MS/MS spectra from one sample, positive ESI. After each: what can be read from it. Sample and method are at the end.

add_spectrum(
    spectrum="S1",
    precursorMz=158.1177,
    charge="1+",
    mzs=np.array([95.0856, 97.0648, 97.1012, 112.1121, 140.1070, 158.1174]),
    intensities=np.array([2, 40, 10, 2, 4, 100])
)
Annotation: Ion C8H16NO2+, likely [M+H]+ of C8H15NO2; structure open. Confidence 0.95. Retention 3.4 min.
Peak formulas, by exact mass: m/z 95.0856 C7H11+ (loss of CH5NO2) | m/z 97.0648 C6H9O+ (loss of C2H7NO) | m/z 97.1012 C7H13+ (loss of CH3NO2) | m/z 112.1121 C7H14N+ (loss of CH2O2) | m/z 140.1070 C8H14NO+ (loss of H2O) | m/z 158.1174 C8H16NO2+ (precursor)

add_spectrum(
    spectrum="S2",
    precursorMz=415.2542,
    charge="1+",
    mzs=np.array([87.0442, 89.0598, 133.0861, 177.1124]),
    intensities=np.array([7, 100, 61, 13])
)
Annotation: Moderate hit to Nonaethylene glycol, OCCOCCOCCOCCOCCOCCOCCOCCOCCO; C18H38O10 as [M+H]+. The formula is firmer than the structure. Belongs to Organic oxygen compounds / Organooxygen compounds. Retention 3.5 min.
Peak formulas, by exact mass: m/z 87.0442 C4H7O2+ | m/z 89.0598 C4H9O2+ | m/z 177.1124 C8H17O4+

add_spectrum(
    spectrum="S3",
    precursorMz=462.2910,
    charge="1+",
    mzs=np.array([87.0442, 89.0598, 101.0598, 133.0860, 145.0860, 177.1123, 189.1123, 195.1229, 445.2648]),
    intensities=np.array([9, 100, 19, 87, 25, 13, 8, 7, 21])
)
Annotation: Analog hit: undecaethylene glycol | OCCOCCOCCOCCOCCOCCOCCOCCOCCOCCOCCO | [M+NH4]+ | delta -58.0419 | -C3H6O. So [M+NH4]+ of C19H40O11. The formula is firmer than the structure. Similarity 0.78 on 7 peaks. Retention 3.6 min.
Peak formulas, by exact mass: m/z 87.0442 C4H7O2+ | m/z 89.0598 C4H9O2+ | m/z 177.1123 C8H17O4+ | m/z 445.2648 C19H41O11+ (loss of NH3)

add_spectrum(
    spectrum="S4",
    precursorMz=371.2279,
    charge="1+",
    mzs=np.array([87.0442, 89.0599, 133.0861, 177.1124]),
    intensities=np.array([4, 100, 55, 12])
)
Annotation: Composition C16H35O9+; not identified further. Class: Organooxygen compounds. Possibly formed in the source. Confidence 0.99. Retention 3.6 min.
Peak formulas, by exact mass: m/z 87.0442 C4H7O2+ | m/z 89.0599 C4H9O2+ | m/z 177.1124 C8H17O4+

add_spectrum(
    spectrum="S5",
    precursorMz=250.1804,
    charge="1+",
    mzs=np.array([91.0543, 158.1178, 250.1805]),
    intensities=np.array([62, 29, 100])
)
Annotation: Ion C15H24NO2+, likely [M]+ of C15H24NO2; structure open. Confidence 0.91. Retention 3.7 min.
Possible structures (probability): 0.21 C[N+](C)(CCCCCC(=O)O)Cc1ccccc1 as [M]+ (in silico) | 0.03 8-(benzylamino)octanoic acid, O=C(O)CCCCCCCNCc1ccccc1 as [M+H]+ | 0.76 something else
Peak formulas, by exact mass: m/z 91.0543 C7H7+ | m/z 158.1178 C8H16NO2+ (loss of C7H8) | m/z 250.1805 C15H24NO2+ (precursor)

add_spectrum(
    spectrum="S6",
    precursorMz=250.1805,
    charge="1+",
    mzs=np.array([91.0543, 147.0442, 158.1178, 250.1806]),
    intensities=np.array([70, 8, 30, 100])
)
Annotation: Ion C15H24NO2+, likely [M]+ of C15H24NO2; structure open. Confidence 0.90. Retention 3.8 min.
Possible structures (probability): 0.21 C[N+](C)(CCCCCC(=O)O)Cc1ccccc1 as [M]+ (in silico) | 0.03 8-(benzylamino)octanoic acid, O=C(O)CCCCCCCNCc1ccccc1 as [M+H]+ | 0.76 something else
Peak formulas, by exact mass: m/z 91.0543 C7H7+ | m/z 158.1178 C8H16NO2+ (loss of C7H8) | m/z 250.1806 C15H24NO2+ (precursor)

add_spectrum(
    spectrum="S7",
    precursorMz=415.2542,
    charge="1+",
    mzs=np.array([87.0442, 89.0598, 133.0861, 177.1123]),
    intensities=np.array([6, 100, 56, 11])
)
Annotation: Formula C18H38O10, ion [M+H]+. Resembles Nonaethylene glycol (OCCOCCOCCOCCOCCOCCOCCOCCOCCO) but not peak for peak; possibly an isomer. Compound class: Organic oxygen compounds / Organooxygen compounds. Retention 3.8 min.
Peak formulas, by exact mass: m/z 87.0442 C4H7O2+ | m/z 89.0598 C4H9O2+ | m/z 177.1123 C8H17O4+

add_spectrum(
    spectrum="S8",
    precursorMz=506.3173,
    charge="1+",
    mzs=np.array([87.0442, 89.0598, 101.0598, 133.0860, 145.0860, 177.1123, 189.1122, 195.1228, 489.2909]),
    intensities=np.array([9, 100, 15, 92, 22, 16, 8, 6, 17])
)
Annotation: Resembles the [M+NH4]+ spectrum of undecaethylene glycol (OCCOCCOCCOCCOCCOCCOCCOCCOCCOCCOCCO, m/z 520.3328); the precursor differs by -CH2. So [M+NH4]+ of C21H44O12. The scaffold is a hypothesis. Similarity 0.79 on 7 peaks. Retention 3.8 min.
Peak formulas, by exact mass: m/z 87.0442 C4H7O2+ | m/z 89.0598 C4H9O2+ | m/z 177.1123 C8H17O4+ | m/z 489.2909 C21H45O12+ (loss of NH3)

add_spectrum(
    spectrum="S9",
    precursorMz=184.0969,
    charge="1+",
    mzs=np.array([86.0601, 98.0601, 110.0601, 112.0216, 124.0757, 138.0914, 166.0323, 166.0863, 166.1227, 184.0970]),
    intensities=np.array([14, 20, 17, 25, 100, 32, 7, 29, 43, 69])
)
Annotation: Composition C9H14NO3+; not identified further. Confidence 1.00. Retention 3.9 min.
Peak formulas, by exact mass: m/z 86.0601 C4H8NO+ (loss of C5H6O2) | m/z 98.0601 C5H8NO+ (loss of C4H6O2) | m/z 110.0601 C6H8NO+ (loss of C3H6O2) | m/z 124.0757 C7H10NO+ (loss of C2H4O2) | m/z 138.0914 C8H12NO+ (loss of CH2O2) | m/z 166.0863 C9H12NO2+ (loss of H2O) | m/z 184.0970 C9H14NO3+ (precursor)

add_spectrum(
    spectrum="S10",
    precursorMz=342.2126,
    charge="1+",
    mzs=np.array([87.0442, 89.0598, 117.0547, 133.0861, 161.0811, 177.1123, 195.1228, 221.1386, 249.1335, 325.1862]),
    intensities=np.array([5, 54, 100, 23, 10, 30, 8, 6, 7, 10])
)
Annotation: Ion C14H32NO8+, likely [M+NH4]+ of C14H28O8; structure open. Confidence 0.94. Retention 3.9 min.
Peak formulas, by exact mass: m/z 87.0442 C4H7O2+ | m/z 89.0598 C4H9O2+ | m/z 117.0547 C5H9O3+ | m/z 161.0811 C7H13O4+ | m/z 177.1123 C8H17O4+ | m/z 195.1228 C8H19O5+ | m/z 221.1386 C10H21O5+ | m/z 249.1335 C11H21O6+ (loss of C3H11NO2) | m/z 325.1862 C14H29O8+ (loss of NH3)

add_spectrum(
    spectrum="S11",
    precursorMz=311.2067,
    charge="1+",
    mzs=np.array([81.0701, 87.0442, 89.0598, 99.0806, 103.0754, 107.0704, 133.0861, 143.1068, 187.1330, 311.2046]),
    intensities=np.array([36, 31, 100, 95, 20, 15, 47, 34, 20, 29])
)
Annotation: Composition C14H31O7+; not identified further. Confidence 1.00. Retention 4.1 min.
Peak formulas, by exact mass: m/z 81.0701 C6H9+ | m/z 87.0442 C4H7O2+ | m/z 89.0598 C4H9O2+ | m/z 99.0806 C6H11O+ | m/z 103.0754 C5H11O2+ | m/z 107.0704 C4H11O3+ | m/z 143.1068 C8H15O2+ | m/z 311.2046 C14H31O7+ (precursor)

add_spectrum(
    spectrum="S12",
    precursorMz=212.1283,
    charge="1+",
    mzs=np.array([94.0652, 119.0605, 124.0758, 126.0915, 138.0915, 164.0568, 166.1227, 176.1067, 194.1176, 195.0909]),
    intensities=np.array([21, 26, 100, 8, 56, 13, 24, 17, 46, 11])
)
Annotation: Composition C11H18NO3+; not identified further. Confidence 0.99. Retention 4.2 min.
Peak formulas, by exact mass: m/z 94.0652 C6H8N+ | m/z 124.0758 C7H10NO+ (loss of C4H8O2) | m/z 126.0915 C7H12NO+ (loss of C4H6O2) | m/z 138.0915 C8H12NO+ (loss of C3H6O2) | m/z 166.1227 C10H16NO+ (loss of CH2O2) | m/z 176.1067 C11H14NO+ (loss of 2 H2O) | m/z 194.1176 C11H16NO2+ (loss of H2O)

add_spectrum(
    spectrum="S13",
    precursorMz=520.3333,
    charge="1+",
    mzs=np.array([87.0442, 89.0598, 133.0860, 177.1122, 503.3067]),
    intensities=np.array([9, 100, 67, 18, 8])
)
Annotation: Level 2: undecaethylene glycol | C22H46O12 | [M+NH4]+ | OCCOCCOCCOCCOCCOCCOCCOCCOCCOCCOCCO. Retention 4.2 min.
Peak formulas, by exact mass: m/z 87.0442 C4H7O2+ | m/z 89.0598 C4H9O2+ (piece *CCOCCO) | m/z 177.1122 C8H17O4+ (piece *CCOCCOCCOCCO) | m/z 503.3067 C22H47O12+ (loss of NH3)

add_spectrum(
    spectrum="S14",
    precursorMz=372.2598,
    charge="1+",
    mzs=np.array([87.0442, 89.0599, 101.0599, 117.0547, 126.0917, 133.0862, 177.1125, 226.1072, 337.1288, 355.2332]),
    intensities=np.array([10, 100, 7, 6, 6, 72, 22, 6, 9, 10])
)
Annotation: Ion C16H38NO8+, likely [M+NH4]+ of C16H34O8; structure open. Class: Organooxygen compounds. Confidence 0.93. Retention 4.3 min.
Possible structures for C16H34O8 [M+NH4]+ (probability): 0.10 CC(CO)OCC(C)OCCOCCOCCOCCOCCO (in silico) | 0.06 CC(O)COC(C)COCCOCCOCCOCCOCCO (in silico) | 0.84 something else
Peak formulas, by exact mass: m/z 87.0442 C4H7O2+ | m/z 89.0599 C4H9O2+ | m/z 101.0599 C5H9O2+ | m/z 117.0547 C5H9O3+ | m/z 177.1125 C8H17O4+ | m/z 355.2332 C16H35O8+ (loss of NH3)

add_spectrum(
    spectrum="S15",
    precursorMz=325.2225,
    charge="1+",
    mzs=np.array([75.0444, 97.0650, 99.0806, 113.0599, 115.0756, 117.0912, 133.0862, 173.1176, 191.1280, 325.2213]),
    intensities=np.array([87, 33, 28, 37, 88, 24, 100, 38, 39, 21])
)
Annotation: Ion C15H33O7+, likely [M+H]+ of C15H32O7; structure open. Confidence 0.96. Retention 4.3 min.
Possible structures for C15H32O7 [M+H]+ (probability): 0.12 CC(O)COCC(COCC(C)OCC(C)O)OCC(C)O | 0.05 CC(O)COC(C)COCC(O)COC(C)COC(C)CO | 0.83 something else
Peak formulas, by exact mass: m/z 75.0444 C3H7O2+ | m/z 97.0650 C6H9O+ | m/z 99.0806 C6H11O+ | m/z 113.0599 C6H9O2+ | m/z 115.0756 C6H11O2+ | m/z 117.0912 C6H13O2+ | m/z 173.1176 C9H17O3+ | m/z 191.1280 C9H19O4+ | m/z 325.2213 C15H33O7+ (precursor)

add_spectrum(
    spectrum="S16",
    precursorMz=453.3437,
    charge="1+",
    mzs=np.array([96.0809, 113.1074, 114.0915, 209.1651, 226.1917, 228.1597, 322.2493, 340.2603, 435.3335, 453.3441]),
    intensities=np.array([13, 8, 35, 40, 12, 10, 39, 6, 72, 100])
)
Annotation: Composition C24H45N4O4+; not identified further. Class: Lactams. Confidence 0.99. Retention 4.4 min.
Peak formulas, by exact mass: m/z 96.0809 C6H10N+ | m/z 113.1074 C6H13N2+ | m/z 114.0915 C6H12NO+ | m/z 209.1651 C12H21N2O+ | m/z 226.1917 C12H24N3O+ | m/z 228.1597 C12H22NO3+ | m/z 322.2493 C18H32N3O2+ | m/z 340.2603 C18H34N3O3+ | m/z 435.3335 C24H43N4O3+ (loss of H2O) | m/z 453.3441 C24H45N4O4+ (precursor)

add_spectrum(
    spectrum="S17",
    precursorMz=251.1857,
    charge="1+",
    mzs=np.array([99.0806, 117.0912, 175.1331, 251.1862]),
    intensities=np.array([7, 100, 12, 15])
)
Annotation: Ion C12H27O5+, likely [M+H]+ of C12H26O5; structure open. Class: Organooxygen compounds. Confidence 1.00. Retention 4.6 min.
Possible structures for C12H26O5 [M+H]+ (probability): 0.29 CC(O)COCC(C)OC(C)COCC(C)O | 0.18 Tetrapropylene glycol, CC(O)COC(C)COC(C)COC(C)CO | 0.17 CC(O)COC(C)COCC(C)OCC(C)O | 0.09 1-[2-[2-(2-hydroxypropoxy)propoxy]propoxy]propan-2-ol, CC(O)COCC(C)OCC(C)OCC(C)O | 0.09 3-[3-[3-(3-hydroxypropoxy)propoxy]propoxy]propan-1-ol, OCCCOCCCOCCCOCCCO | 0.18 something else
Peak formulas, by exact mass: m/z 99.0806 C6H11O+ | m/z 117.0912 C6H13O2+ | m/z 175.1331 C9H19O3+ (loss of C3H8O2) | m/z 251.1862 C12H27O5+ (precursor)

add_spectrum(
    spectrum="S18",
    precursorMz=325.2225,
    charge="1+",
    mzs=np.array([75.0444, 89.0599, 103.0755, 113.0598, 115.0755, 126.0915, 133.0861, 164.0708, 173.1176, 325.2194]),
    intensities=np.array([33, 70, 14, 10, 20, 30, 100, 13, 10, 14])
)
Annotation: Ion C15H33O7+, likely [M+H]+ of C15H32O7; structure open. Confidence 0.91. Retention 4.6 min.
Peak formulas, by exact mass: m/z 75.0444 C3H7O2+ | m/z 89.0599 C4H9O2+ | m/z 103.0755 C5H11O2+ | m/z 113.0598 C6H9O2+ | m/z 115.0755 C6H11O2+ | m/z 173.1176 C9H17O3+ | m/z 325.2194 C15H33O7+ (precursor)

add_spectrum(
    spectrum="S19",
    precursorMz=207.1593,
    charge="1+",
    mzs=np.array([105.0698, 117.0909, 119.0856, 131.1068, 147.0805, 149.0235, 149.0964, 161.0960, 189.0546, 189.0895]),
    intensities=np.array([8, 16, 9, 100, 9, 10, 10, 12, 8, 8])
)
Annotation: Ion C10H23O4+, likely [M+H]+ of C10H22O4; structure open. Class: Organooxygen compounds. Confidence 0.98. Retention 4.6 min.
Peak formulas, by exact mass: m/z 105.0698 C8H9+ | m/z 117.0909 C6H13O2+ (loss of C4H10O2) | m/z 119.0856 C9H11+ (loss of CH12O4) | m/z 131.1068 C7H15O2+ (loss of C3H8O2)

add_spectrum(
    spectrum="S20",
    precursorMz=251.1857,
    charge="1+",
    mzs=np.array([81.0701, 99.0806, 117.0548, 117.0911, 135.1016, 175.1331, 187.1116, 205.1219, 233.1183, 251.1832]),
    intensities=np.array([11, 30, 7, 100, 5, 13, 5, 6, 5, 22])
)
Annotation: Ion C12H27O5+, likely [M+H]+ of C12H26O5; structure open. Confidence 0.97. Retention 4.7 min.
Peak formulas, by exact mass: m/z 81.0701 C6H9+ | m/z 99.0806 C6H11O+ | m/z 117.0548 C5H9O3+ | m/z 117.0911 C6H13O2+ | m/z 135.1016 C6H15O3+ | m/z 175.1331 C9H19O3+ (loss of C3H8O2) | m/z 251.1832 C12H27O5+ (precursor)

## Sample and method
Source given for the study: environmental samples
Acquired on: Q Exactive
Material: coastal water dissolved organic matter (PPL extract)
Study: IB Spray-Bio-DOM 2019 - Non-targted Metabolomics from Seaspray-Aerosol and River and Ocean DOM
